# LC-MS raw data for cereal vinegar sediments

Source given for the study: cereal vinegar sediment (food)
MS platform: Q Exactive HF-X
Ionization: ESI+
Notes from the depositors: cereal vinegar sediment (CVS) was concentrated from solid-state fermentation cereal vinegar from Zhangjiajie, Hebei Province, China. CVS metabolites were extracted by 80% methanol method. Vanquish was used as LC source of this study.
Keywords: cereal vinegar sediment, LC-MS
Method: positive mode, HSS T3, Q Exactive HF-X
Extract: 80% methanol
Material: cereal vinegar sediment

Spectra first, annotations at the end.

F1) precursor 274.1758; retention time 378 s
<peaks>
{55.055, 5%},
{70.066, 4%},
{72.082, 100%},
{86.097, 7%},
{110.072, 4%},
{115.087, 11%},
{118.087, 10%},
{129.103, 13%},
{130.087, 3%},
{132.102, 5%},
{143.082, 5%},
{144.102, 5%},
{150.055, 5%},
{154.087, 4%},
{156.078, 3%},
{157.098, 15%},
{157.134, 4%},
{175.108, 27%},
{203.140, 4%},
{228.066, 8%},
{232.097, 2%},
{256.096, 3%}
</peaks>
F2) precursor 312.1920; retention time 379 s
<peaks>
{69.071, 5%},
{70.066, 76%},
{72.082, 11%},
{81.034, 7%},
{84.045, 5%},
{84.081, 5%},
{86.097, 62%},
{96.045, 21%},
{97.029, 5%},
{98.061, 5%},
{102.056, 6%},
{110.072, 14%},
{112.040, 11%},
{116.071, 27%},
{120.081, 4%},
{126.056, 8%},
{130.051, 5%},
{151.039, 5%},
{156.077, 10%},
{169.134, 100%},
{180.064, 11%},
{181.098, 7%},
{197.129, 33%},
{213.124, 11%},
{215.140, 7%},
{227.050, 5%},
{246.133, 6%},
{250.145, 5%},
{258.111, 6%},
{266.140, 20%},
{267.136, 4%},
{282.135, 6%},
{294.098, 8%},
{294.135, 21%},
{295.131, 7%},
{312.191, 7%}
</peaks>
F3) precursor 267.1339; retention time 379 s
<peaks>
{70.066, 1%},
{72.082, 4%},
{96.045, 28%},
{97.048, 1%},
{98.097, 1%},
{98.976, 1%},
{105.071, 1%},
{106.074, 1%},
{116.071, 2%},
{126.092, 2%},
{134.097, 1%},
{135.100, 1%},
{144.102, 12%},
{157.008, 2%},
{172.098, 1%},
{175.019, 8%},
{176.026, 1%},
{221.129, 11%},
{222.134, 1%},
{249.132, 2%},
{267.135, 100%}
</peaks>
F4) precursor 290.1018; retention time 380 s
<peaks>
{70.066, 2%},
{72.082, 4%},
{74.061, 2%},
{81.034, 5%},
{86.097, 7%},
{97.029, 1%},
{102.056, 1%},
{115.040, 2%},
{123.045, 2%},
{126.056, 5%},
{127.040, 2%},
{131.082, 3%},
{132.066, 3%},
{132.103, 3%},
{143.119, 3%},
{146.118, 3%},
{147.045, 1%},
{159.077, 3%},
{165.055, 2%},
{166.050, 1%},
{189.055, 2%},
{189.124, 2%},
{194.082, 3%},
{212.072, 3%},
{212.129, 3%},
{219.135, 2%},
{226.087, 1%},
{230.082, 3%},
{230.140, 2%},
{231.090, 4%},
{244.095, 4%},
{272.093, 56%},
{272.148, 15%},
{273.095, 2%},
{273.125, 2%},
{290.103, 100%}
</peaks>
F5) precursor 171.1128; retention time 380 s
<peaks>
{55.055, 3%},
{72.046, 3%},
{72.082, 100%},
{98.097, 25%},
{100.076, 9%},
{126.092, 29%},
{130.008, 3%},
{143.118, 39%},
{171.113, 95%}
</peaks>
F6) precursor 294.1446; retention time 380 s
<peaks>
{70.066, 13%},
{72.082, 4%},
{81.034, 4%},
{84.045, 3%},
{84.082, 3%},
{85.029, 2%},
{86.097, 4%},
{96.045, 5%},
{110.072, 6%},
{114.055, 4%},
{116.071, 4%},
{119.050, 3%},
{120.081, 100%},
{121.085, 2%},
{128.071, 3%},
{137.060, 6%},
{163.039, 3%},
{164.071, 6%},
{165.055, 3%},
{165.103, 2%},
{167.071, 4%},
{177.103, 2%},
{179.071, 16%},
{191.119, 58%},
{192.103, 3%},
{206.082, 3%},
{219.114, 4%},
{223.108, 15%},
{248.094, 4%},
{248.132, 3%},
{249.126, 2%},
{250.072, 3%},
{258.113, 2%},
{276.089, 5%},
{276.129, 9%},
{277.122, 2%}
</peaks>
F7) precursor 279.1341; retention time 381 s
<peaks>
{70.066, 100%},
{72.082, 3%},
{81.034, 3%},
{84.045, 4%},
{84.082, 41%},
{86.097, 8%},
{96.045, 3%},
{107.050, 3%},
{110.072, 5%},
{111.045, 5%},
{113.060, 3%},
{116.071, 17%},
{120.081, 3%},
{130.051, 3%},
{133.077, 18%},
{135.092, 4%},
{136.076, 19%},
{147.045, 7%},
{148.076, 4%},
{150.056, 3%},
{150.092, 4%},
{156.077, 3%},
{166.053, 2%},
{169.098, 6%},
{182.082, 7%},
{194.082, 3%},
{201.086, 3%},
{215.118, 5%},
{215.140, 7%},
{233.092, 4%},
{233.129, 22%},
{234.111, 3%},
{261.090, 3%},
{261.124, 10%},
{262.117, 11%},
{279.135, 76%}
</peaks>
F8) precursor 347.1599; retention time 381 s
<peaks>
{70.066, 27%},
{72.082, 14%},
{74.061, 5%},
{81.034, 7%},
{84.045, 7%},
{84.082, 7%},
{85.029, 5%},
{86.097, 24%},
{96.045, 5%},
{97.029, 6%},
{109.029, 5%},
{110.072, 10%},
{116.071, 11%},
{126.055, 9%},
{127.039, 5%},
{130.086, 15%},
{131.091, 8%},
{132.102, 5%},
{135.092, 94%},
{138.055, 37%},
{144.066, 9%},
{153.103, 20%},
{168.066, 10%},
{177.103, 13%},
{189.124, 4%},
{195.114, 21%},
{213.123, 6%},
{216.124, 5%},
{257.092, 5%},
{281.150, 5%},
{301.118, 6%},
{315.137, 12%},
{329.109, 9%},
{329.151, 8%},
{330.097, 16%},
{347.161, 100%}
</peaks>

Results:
F1 (274.1758): Ion C12H24N3O4+, likely [M+H]+ of C12H23N3O4; structure open.
Assigned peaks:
- 55.055 C4H7+
- 72.082 C4H10N+
- 86.097 C5H12N+
- 110.072 C5H8N3+
- 115.087 C5H11N2O+
- 118.087 C5H12NO2+
- 129.103 C6H13N2O+
- 132.102 C6H14NO2+
- 143.082 C6H11N2O2+
- 144.102 C7H14NO2+
- 150.055 C8H8NO2+
- 157.098 C7H13N2O2+
- 175.108 C7H15N2O3+ loss of C5H9NO
Ranked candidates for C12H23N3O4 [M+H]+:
- Val-Gly-Val, CC(C)C(N)C(=O)NCC(=O)NC(C(=O)O)C(C)C: 39%
- Gly-Val-Val, CC(C)C(NC(=O)C(NC(=O)CN)C(C)C)C(=O)O: 4%
- something else: 57%
F2 (312.1920): Ion C15H26N3O4+, likely [M+H]+ of C15H25N3O4; structure open.
Assigned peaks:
- 69.071 C5H9+
- 70.066 C4H8N+
- 72.082 C4H10N+
- 81.034 C5H5O+
- 84.045 C4H6NO+
- 84.081 C5H10N+
- 86.097 C5H12N+
- 96.045 C5H6NO+
- 97.029 C5H5O2+
- 98.061 C5H8NO+
- 102.056 C4H8NO2+
- 110.072 C5H8N3+
- 112.040 C5H6NO2+
- 116.071 C5H10NO2+
- 120.081 C8H10N+
- 126.056 C6H8NO2+
- 130.051 C5H8NO3+
- 151.039 C8H7O3+
- 156.077 C6H10N3O2+
- 169.134 C9H17N2O+
- 181.098 C9H13N2O2+
- 197.129 C10H17N2O2+
- 213.124 C10H17N2O3+ loss of C5H9NO
- 215.140 C10H19N2O3+ loss of C5H7NO
- 250.145 C14H20NO3+ loss of CH6N2O
- 266.140 C14H20NO4+ loss of CH6N2
- 312.191 precursor
Ranked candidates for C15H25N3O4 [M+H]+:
- Val-pro-pro, CC(C)C(N)C(=O)N1CCCC1C(=O)N1CCCC1C(=O)O: 7%
- Pro-Val-Pro, CC(C)C(NC(=O)C1CCCN1)C(=O)N1CCCC1C(=O)O: 5%
- something else: 88%
F3 (267.1339): Composition C13H19N2O4+; not identified further. Likely class: Carboxylic acids and derivatives.
Assigned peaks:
- 70.066 C4H8N+
- 72.082 C4H10N+
- 96.045 C5H6NO+
- 98.097 C6H12N+
- 105.071 C8H9+
- 116.071 C5H10NO2+
- 126.092 C7H12NO+
- 144.102 C7H14NO2+
- 221.129 C12H17N2O2+ loss of CH2O2
- 267.135 precursor
F4 (290.1018): Ion formula probably C15H16NO5+.
Assigned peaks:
- 70.066 C4H8N+
- 72.082 C4H10N+
- 81.034 C5H5O+
- 126.056 C6H8NO2+
- 132.066 C5H10NO3+
- 194.082 C10H12NO3+ loss of C5H4O2
- 212.072 C13H10NO2+ loss of C2H6O3
- 230.082 C13H12NO3+ loss of C2H4O2
- 272.093 C15H14NO4+ loss of H2O
- 290.103 precursor
F5 (171.1128): Composition C8H15N2O2+; not identified further. Likely class: Carboxylic acids and derivatives.
Assigned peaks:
- 72.082 C4H10N+ loss of C4H5NO2
- 98.097 C6H12N+ loss of C2H3NO2
- 100.076 C5H10NO+ loss of C3H5NO
- 126.092 C7H12NO+ loss of CH3NO
- 143.118 C7H15N2O+ loss of CO
- 171.113 precursor
F6 (294.1446): Ion C14H20N3O4+, likely [M+H]+ of C14H19N3O4; structure open.
Assigned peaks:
- 70.066 C4H8N+
- 72.082 C4H10N+
- 81.034 C5H5O+
- 86.097 C5H12N+
- 96.045 C5H6NO+
- 110.072 C5H8N3+
- 114.055 C5H8NO2+
- 120.081 C8H10N+
- 137.060 C8H9O2+
- 164.071 C9H10NO2+
- 179.071 C10H11O3+
- 191.119 C11H15N2O+
- 223.108 C11H15N2O3+ loss of C3H5NO
F7 (279.1341): Composition C14H19N2O4+; not identified further. Likely class: Carboxylic acids and derivatives.
Assigned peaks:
- 70.066 C4H8N+
- 84.045 C4H6NO+
- 84.082 C5H10N+
- 86.097 C5H12N+
- 111.045 C6H7O2+
- 116.071 C5H10NO2+
- 133.077 C8H9N2+
- 136.076 C8H10NO+
- 147.045 C9H7O2+
- 169.098 C8H13N2O2+
- 182.082 C9H12NO3+ loss of C5H7NO
- 215.118 C13H15N2O+ loss of CH2O2 + H2O
- 233.129 C13H17N2O2+ loss of CH2O2
- 261.124 C14H17N2O3+ loss of H2O
- 279.135 precursor
F8 (347.1599): Ion formula probably C18H23N2O5+. This ion alone may not settle the call.
Assigned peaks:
- 70.066 C4H8N+
- 72.082 C4H10N+
- 74.061 C3H8NO+
- 81.034 C5H5O+
- 84.045 C4H6NO+
- 84.082 C5H10N+
- 85.029 C4H5O2+
- 86.097 C5H12N+
- 96.045 C5H6NO+
- 97.029 C5H5O2+
- 109.029 C6H5O2+
- 116.071 C5H10NO2+
- 126.055 C6H8NO2+
- 127.039 C6H7O3+
- 130.086 C6H12NO2+
- 132.102 C6H14NO2+
- 135.092 C8H11N2+
- 138.055 C7H8NO2+
- 144.066 C6H10NO3+
- 153.103 C8H13N2O+
- 168.066 C8H10NO3+
- 177.103 C10H13N2O+
- 189.124 C8H17N2O3+
- 195.114 C10H15N2O2+
- 216.124 C10H18NO4+
- 281.150 C14H21N2O4+ loss of C4H2O
- 315.137 C17H19N2O4+ loss of CH4O
- 329.151 C18H21N2O4+ loss of H2O
- 347.161 precursor
